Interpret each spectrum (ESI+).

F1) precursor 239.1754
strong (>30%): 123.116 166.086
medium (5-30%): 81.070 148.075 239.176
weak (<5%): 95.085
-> Ion C13H23N2O2+, likely [M+H]+ of C13H22N2O2; structure open. Eluted at 3.4 min.
Assigned peaks: 239.176 precursor; 166.086 C9H12NO2+ (C4H11N lost); 123.116 C9H15+ (C4H8N2O2 lost); 95.085 C7H11+ (C6H12N2O2 lost); 81.070 C6H9+ (C7H14N2O2 lost)
Possible structures for C13H22N2O2 [M+H]+ (probability): 1-(2,2,6,6-tetramethylpiperidin-4-yl)pyrrolidine-2,5-dione, CC1(C)CC(N2C(=O)CCC2=O)CC(C)(C)N1: 0.49; 1-(2,2,6,6-tetramethylpiperidin-4-yl)pyrrolidine-2,4-dione, CC1(C)CC(N2CC(=O)CC2=O)CC(C)(C)N1: 0.12; 3-(2,2,6,6-tetramethylpiperidin-4-yl)pyrrolidine-2,5-dione, CC1(C)CC(C2CC(=O)NC2=O)CC(C)(C)N1: 0.04; none of these: 0.35

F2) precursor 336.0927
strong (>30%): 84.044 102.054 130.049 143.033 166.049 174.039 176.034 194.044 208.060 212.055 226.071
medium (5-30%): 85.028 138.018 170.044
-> Composition C12H18NO10+; not identified further. Class: Carboxylic acids and derivatives. Eluted at 3.4 min.
Assigned peaks: 226.071 C10H12NO5+ (C2H6O5 lost); 212.055 C9H10NO5+ (C3H8O5 lost); 208.060 C10H10NO4+ (C2H8O6 lost); 194.044 C9H8NO4+ (C3H10O6 lost); 176.034 C9H6NO3+ (C3H12O7 lost); 174.039 C6H8NO5+ (C6H10O5 lost); 170.044 C7H8NO4+ (C5H10O6 lost); 166.049 C8H8NO3+ (C4H10O7 lost); 143.033 C6H7O4+ (C6H11NO6 lost); 138.018 C6H4NO3+ (C6H14O7 lost); 130.049 C5H8NO3+; 102.054 C4H8NO2+; 85.028 C4H5O2+; 84.044 C4H6NO+

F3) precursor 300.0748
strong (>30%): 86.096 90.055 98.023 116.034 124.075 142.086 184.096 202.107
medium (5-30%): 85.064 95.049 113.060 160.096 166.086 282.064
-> Ion C9H18NO8S+, likely [M+H]+ of C9H17NO8S; structure open. Class: Carboxylic acids and derivatives. Eluted at 3.1 min.
Assigned peaks: 282.064 C9H16NO7S+ (H2O lost); 202.107 C9H16NO4+ (H2O4S lost); 160.096 C7H14NO3+ (C2H4O5S lost); 142.086 C7H12NO2+ (C2H6O6S lost); 124.075 C7H10NO+ (C2H8O7S lost); 116.034 C4H6NO3+ (C5H12O5S lost); 113.060 C6H9O2+ (C3H9NO6S lost); 98.023 C4H4NO2+; 95.049 C6H7O+; 90.055 C3H8NO2+; 86.096 C5H12N+; 85.064 C5H9O+
Possible structures for C9H17NO8S [M+H]+ (probability): CC(C)(COS(=O)(=O)O)C(O)C(=O)NCCC(=O)O (in silico): 0.14; CC(C)(CO)C(OS(=O)(=O)O)C(=O)NCCC(=O)O (in silico): 0.04; CC(C)(CO)C(O)C(=O)NCCC(=O)OS(=O)(=O)O: 0.03; none of these: 0.79

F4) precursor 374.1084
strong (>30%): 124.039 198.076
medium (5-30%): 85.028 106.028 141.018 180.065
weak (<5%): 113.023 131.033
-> Ion C15H20NO10+, likely [M+H]+ of C15H19NO10; structure open. Class: Organooxygen compounds. Eluted at 3.2 min.
Assigned peaks: 198.076 C9H12NO4+ (C6H8O6 lost); 180.065 C9H10NO3+ (C6H10O7 lost); 141.018 C6H5O4+; 131.033 C5H7O4+; 124.039 C6H6NO2+; 113.023 C5H5O3+; 106.028 C6H4NO+; 85.028 C4H5O2+
Possible structures for C15H19NO10 [M+H]+ (probability): O=C(OCC(O)COC1OC(C(=O)O)C(O)C(O)C1O)c1cccnc1 (in silico): 0.15; O=C(OCC(CO)OC1OC(C(=O)O)C(O)C(O)C1O)c1cccnc1 (in silico): 0.06; none of these: 0.79

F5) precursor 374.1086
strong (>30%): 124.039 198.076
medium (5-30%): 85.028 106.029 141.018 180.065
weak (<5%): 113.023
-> Ion C15H20NO10+, likely [M+H]+ of C15H19NO10; structure open. Eluted at 3.1 min.
Assigned peaks: 198.076 C9H12NO4+ (C6H8O6 lost); 180.065 C9H10NO3+ (C6H10O7 lost); 141.018 C6H5O4+; 124.039 C6H6NO2+; 113.023 C5H5O3+; 106.029 C6H4NO+; 85.028 C4H5O2+
Possible structures for C15H19NO10 [M+H]+ (probability): O=C(OCC(O)COC1OC(C(=O)O)C(O)C(O)C1O)c1cccnc1 (in silico): 0.15; O=C(OCC(CO)OC1OC(C(=O)O)C(O)C(O)C1O)c1cccnc1 (in silico): 0.06; none of these: 0.79

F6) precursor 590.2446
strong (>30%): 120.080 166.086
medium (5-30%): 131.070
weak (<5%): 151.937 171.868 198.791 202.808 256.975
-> Composition C26H40NO14+; not identified further. Class: Carboxylic acids and derivatives. Eluted at 3.6 min.
Assigned peaks: 166.086 C9H12NO2+; 131.070 C6H11O3+; 120.080 C8H10N+

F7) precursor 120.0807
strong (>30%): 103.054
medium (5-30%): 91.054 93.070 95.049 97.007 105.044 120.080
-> Composition C8H10N+; not identified further. Eluted at 3.5 min.
Assigned peaks: 120.080 precursor; 103.054 C8H7+ (NH3 lost); 93.070 C7H9+ (HCN lost); 91.054 C7H7+ (CH3N lost)

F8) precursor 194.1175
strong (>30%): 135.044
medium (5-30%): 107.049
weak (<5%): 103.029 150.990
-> Composition C11H16NO2+; not identified further. Eluted at 3.3 min.
Assigned peaks: 135.044 C8H7O2+ (C3H9N lost); 107.049 C7H7O+ (C4H9NO lost)

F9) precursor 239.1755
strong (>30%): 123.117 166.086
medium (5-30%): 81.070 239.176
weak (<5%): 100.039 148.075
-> Ion C13H23N2O2+, likely [M+H]+ of C13H22N2O2; structure open. Eluted at 3.5 min.
Assigned peaks: 239.176 precursor; 166.086 C9H12NO2+ (C4H11N lost); 123.117 C9H15+ (C4H8N2O2 lost); 81.070 C6H9+ (C7H14N2O2 lost)
Possible structures for C13H22N2O2 [M+H]+ (probability): 1-(2,2,6,6-tetramethylpiperidin-4-yl)pyrrolidine-2,5-dione, CC1(C)CC(N2C(=O)CCC2=O)CC(C)(C)N1: 0.49; 1-(2,2,6,6-tetramethylpiperidin-4-yl)pyrrolidine-2,4-dione, CC1(C)CC(N2CC(=O)CC2=O)CC(C)(C)N1: 0.12; 3-(2,2,6,6-tetramethylpiperidin-4-yl)pyrrolidine-2,5-dione, CC1(C)CC(C2CC(=O)NC2=O)CC(C)(C)N1: 0.04; none of these: 0.35

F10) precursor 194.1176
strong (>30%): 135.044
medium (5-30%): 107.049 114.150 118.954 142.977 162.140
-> Composition C11H16NO2+; not identified further. Eluted at 3.2 min.
Assigned peaks: 135.044 C8H7O2+ (C3H9N lost); 107.049 C7H7O+ (C4H9NO lost)

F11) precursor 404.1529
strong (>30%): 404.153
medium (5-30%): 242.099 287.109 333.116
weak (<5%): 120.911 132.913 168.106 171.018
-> Ion C15H27NNaO10+, likely [M+Na]+ of C15H27NO10; structure open. Eluted at 3.6 min.
Assigned peaks: 404.153 precursor; 333.116 C14H21O9+ (CH6NNaO lost); 287.109 C11H20NaO7+ (C4H7NO3 lost); 242.099 C9H17NNaO5+ (C6H10O5 lost)
Possible structures for C15H27NO10 [M+Na]+ (probability): CC(C)(COC1OC(CO)C(O)C(O)C1O)C(O)C(=O)NCCC(=O)O: 0.19; none of these: 0.81

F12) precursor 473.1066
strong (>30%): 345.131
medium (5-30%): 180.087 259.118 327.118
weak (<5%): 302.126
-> No confident match or formula. Eluted at 3.3 min.

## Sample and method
MS platform: Orbitrap Fusion
Run type: pooled QC
Method: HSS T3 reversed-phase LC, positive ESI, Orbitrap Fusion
Title: Sorghum Root Metabolomics
MassIVE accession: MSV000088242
